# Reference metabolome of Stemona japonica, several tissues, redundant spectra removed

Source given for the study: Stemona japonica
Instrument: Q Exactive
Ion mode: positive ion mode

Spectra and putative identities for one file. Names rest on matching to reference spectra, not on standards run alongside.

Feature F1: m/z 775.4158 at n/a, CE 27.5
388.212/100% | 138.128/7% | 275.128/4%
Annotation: Unknown.

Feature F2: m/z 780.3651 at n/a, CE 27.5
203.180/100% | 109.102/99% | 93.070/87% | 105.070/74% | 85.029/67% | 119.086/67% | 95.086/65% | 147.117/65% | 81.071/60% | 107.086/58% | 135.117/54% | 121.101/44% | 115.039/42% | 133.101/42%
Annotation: Ion C35H58NO18+, likely [M+NH4]+ of C35H54O18; structure open. Confidence 0.97.
Peaks:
  m/z 203.180 C15H23+
  m/z 147.117 C11H15+
  m/z 135.117 C10H15+
  m/z 133.101 C10H13+
  m/z 121.101 C9H13+
  m/z 119.086 C9H11+
  m/z 115.039 C5H7O3+
  m/z 109.102 C8H13+
  m/z 107.086 C8H11+
  m/z 105.070 C8H9+
  m/z 95.086 C7H11+
  m/z 93.070 C7H9+
  m/z 85.029 C4H5O2+
  m/z 81.071 C6H9+

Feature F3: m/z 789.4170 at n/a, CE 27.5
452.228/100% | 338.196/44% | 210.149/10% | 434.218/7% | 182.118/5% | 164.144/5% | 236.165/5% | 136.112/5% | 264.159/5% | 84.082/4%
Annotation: Unassigned.

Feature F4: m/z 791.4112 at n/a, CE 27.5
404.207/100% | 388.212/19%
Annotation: No annotation.

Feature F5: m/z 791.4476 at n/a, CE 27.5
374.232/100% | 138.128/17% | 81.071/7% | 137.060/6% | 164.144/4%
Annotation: Not annotated.

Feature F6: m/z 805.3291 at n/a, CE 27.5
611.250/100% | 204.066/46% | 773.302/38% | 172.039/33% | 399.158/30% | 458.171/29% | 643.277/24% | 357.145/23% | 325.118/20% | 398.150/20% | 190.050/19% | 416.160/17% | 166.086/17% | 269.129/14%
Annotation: [M+H]+ of C41H48N4O13. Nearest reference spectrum Ep-PxB-5, O=C1NC(=Cc2[nH]c(C3c4[nH]c(Cc5[nH]c(C=O)c(C)c5CCOC5OC(CO)C(O)C(O)C5O)c(C)c4C(=O)C3C(=O)OC)c(CCC(=O)O)c2C)C(C)=C1C=C; the fit is partial, so an isomer is as likely.
Peaks:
  m/z 773.302 C40H45N4O12+
  m/z 643.277 C35H39N4O8+
  m/z 458.171 C26H24N3O5+
  m/z 416.160 C24H22N3O4+
  m/z 398.150 C24H20N3O3+
  m/z 357.145 C19H21N2O5+
  m/z 325.118 C18H17N2O4+
  m/z 269.129 C16H17N2O2+
  m/z 204.066 C11H10NO3+
  m/z 190.050 C10H8NO3+
  m/z 166.086 C9H12NO2+

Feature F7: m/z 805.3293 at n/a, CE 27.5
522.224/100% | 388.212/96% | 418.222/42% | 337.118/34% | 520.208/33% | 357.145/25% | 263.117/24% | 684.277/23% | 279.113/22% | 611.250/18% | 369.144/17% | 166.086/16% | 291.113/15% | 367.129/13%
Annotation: Ion C41H49N4O13+, likely [M+H]+ of C41H48N4O13; structure open. Likely class: Tetrapyrroles and derivatives. Confidence 0.90.
Peaks:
  m/z 684.277 C34H42N3O12+
  m/z 522.224 C28H32N3O7+
  m/z 520.208 C28H30N3O7+
  m/z 418.222 C23H32NO6+
  m/z 388.212 C22H30NO5+
  m/z 369.144 C20H21N2O5+
  m/z 367.129 C20H19N2O5+
  m/z 357.145 C19H21N2O5+
  m/z 337.118 C19H17N2O4+
  m/z 291.113 C18H15N2O2+
  m/z 279.113 C17H15N2O2+
  m/z 263.117 C17H15N2O+
  m/z 166.086 C9H12NO2+

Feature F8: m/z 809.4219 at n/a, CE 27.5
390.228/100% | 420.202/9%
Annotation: No annotation.

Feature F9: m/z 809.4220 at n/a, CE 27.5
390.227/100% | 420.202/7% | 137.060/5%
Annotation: No confident match or formula.

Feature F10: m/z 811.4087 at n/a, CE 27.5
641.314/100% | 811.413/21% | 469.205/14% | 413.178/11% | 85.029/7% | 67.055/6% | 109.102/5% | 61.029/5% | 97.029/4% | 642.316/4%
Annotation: No annotation.

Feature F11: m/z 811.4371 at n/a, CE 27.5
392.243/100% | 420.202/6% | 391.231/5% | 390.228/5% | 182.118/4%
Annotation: Not annotated.

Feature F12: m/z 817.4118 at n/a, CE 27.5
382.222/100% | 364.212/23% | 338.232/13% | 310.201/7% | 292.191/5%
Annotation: No annotation.

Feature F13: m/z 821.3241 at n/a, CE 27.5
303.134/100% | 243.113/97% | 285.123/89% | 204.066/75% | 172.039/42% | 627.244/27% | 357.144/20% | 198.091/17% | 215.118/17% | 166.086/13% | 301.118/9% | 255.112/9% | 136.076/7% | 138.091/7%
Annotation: Ion C41H49N4O14+, likely [M+H]+ of C41H48N4O14; structure open. Likely class: Tetrapyrroles and derivatives. Confidence 0.95.
Peaks:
  m/z 357.144 C19H21N2O5+
  m/z 303.134 C16H19N2O4+
  m/z 301.118 C16H17N2O4+
  m/z 285.123 C16H17N2O3+
  m/z 255.112 C15H15N2O2+
  m/z 243.113 C14H15N2O2+
  m/z 215.118 C13H15N2O+
  m/z 204.066 C11H10NO3+
  m/z 198.091 C13H12NO+
  m/z 172.039 C10H6NO2+
  m/z 166.086 C9H12NO2+
  m/z 138.091 C8H12NO+
  m/z 136.076 C8H10NO+

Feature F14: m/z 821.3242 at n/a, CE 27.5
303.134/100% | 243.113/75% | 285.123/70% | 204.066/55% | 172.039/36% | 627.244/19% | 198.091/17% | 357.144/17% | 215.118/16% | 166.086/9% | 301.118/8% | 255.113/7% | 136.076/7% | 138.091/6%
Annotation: Ion C41H49N4O14+, likely [M+H]+ of C41H48N4O14; structure open. Confidence 0.95.
Peaks:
  m/z 357.144 C19H21N2O5+
  m/z 303.134 C16H19N2O4+
  m/z 301.118 C16H17N2O4+
  m/z 285.123 C16H17N2O3+
  m/z 255.113 C15H15N2O2+
  m/z 243.113 C14H15N2O2+
  m/z 215.118 C13H15N2O+
  m/z 204.066 C11H10NO3+
  m/z 198.091 C13H12NO+
  m/z 172.039 C10H6NO2+
  m/z 166.086 C9H12NO2+
  m/z 138.091 C8H12NO+
  m/z 136.076 C8H10NO+
